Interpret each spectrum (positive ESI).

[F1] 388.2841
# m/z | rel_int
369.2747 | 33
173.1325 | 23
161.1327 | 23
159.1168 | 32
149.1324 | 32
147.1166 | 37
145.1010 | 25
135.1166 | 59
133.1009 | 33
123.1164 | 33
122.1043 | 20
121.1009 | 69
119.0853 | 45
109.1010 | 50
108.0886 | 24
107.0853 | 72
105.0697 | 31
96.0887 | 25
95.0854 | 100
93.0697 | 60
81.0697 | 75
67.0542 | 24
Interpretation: Tentative composition C24H38NO3+. This ion alone may not settle the call. Estimated probability 0.83. RT 5.7 min.
Assigned peaks: 67.0542 C5H7+; 81.0697 C6H9+; 93.0697 C7H9+; 95.0854 C7H11+; 105.0697 C8H9+; 107.0853 C8H11+; 109.1010 C8H13+; 119.0853 C9H11+; 121.1009 C9H13+; 123.1164 C9H15+; 133.1009 C10H13+; 135.1166 C10H15+; 145.1010 C11H13+; 147.1166 C11H15+; 149.1324 C11H17+; 159.1168 C12H15+; 161.1327 C12H17+; 173.1325 C13H17+

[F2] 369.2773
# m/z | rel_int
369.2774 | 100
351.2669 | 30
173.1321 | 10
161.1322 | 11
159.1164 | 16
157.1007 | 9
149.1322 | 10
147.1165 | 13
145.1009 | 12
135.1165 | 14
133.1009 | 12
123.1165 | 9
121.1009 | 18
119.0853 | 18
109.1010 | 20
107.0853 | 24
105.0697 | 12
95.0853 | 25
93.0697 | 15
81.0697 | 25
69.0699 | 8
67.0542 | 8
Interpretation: The ion is C25H37O2+. Estimated probability 1.00. RT 5.5 min.
Assigned peaks: 67.0542 C5H7+; 69.0699 C5H9+; 81.0697 C6H9+; 93.0697 C7H9+; 95.0853 C7H11+; 105.0697 C8H9+; 107.0853 C8H11+; 109.1010 C8H13+; 119.0853 C9H11+; 121.1009 C9H13+; 123.1165 C9H15+; 133.1009 C10H13+; 135.1165 C10H15+; 145.1009 C11H13+; 147.1165 C11H15+; 149.1322 C11H17+; 157.1007 C12H13+; 159.1164 C12H15+; 161.1322 C12H17+; 173.1321 C13H17+; 351.2669 C25H35O+ loss of H2O; 369.2774 C25H37O2+ (precursor)

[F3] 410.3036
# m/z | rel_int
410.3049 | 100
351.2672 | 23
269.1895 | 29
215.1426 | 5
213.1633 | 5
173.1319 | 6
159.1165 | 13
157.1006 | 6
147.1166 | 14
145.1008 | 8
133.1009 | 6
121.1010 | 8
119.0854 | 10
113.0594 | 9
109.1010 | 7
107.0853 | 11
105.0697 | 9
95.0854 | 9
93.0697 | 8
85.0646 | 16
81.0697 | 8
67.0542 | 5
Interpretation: The ion is C27H40NO2+. Estimated probability 0.93. RT 5.5 min.
Assigned peaks: 67.0542 C5H7+; 81.0697 C6H9+; 85.0646 C5H9O+; 93.0697 C7H9+; 95.0854 C7H11+; 105.0697 C8H9+; 107.0853 C8H11+; 109.1010 C8H13+; 113.0594 C6H9O2+; 119.0854 C9H11+; 121.1010 C9H13+; 133.1009 C10H13+; 145.1008 C11H13+; 147.1166 C11H15+; 157.1006 C12H13+; 159.1165 C12H15+; 173.1319 C13H17+; 213.1633 C16H21+; 215.1426 C15H19O+; 269.1895 C19H25O+; 351.2672 C25H35O+ loss of C2H5NO; 410.3049 C27H40NO2+ (precursor)

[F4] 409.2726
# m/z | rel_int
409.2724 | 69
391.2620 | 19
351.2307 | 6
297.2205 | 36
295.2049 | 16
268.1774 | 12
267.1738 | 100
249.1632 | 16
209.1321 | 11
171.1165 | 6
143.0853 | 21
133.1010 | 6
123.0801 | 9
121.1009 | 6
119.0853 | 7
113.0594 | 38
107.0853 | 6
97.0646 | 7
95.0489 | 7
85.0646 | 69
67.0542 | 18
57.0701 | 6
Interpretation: Tentative composition C27H37O3+. Estimated probability 0.55. RT 5.6 min.
Assigned peaks: 57.0701 C4H9+; 67.0542 C5H7+; 85.0646 C5H9O+; 95.0489 C6H7O+; 97.0646 C6H9O+; 107.0853 C8H11+; 113.0594 C6H9O2+; 119.0853 C9H11+; 121.1009 C9H13+; 123.0801 C8H11O+; 133.1010 C10H13+; 143.0853 C11H11+; 171.1165 C13H15+; 209.1321 C16H17+; 249.1632 C19H21+; 267.1738 C19H23O+; 295.2049 C21H27O+; 297.2205 C21H29O+; 351.2307 C24H31O2+ loss of C3H6O; 391.2620 C27H35O2+ loss of H2O; 409.2724 C27H37O3+ (precursor)

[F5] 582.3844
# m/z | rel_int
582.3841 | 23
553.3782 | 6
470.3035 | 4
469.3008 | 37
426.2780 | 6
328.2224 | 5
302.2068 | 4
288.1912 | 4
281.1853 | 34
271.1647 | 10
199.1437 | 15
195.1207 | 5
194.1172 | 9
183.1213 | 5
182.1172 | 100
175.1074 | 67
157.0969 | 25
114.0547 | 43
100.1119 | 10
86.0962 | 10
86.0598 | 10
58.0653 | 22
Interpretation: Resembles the [M+H]+ spectrum of Destruxin B1 (CCC(C)C1NC(=O)C2CCCCN2C(=O)C(CC(C)C)OC(=O)CCNC(=O)C(C)N(C)C(=O)C(C(C)C)N(C)C1=O, m/z 608.4018); the precursor differs by -C2H2. Likely C29H51N5O7, observed as [M+H]+. The link is tentative. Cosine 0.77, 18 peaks. RT 5.6 min.
Assigned peaks: 58.0653 C3H8N+; 86.0598 C4H8NO+; 86.0962 C5H12N+; 114.0547 C5H8NO2+; 157.0969 C7H13N2O2+; 175.1074 C7H15N2O3+; 182.1172 C10H16NO2+; 199.1437 C10H19N2O2+; 271.1647 C13H23N2O4+; 288.1912 C13H26N3O4+; 328.2224 C16H30N3O4+; 469.3008 C23H41N4O6+; 582.3841 C29H52N5O7+ (precursor)

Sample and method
Sample origin: Alternaria
Mass spectrometer: Q Exactive
Preparation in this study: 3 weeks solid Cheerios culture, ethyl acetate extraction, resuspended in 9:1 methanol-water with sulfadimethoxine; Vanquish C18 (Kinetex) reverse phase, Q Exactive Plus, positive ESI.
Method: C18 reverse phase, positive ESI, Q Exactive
Material: fungal culture extract
Extract: ethyl acetate
Time: 3 weeks
Project: Chemical and Genetic Fungal Diversity
Accession: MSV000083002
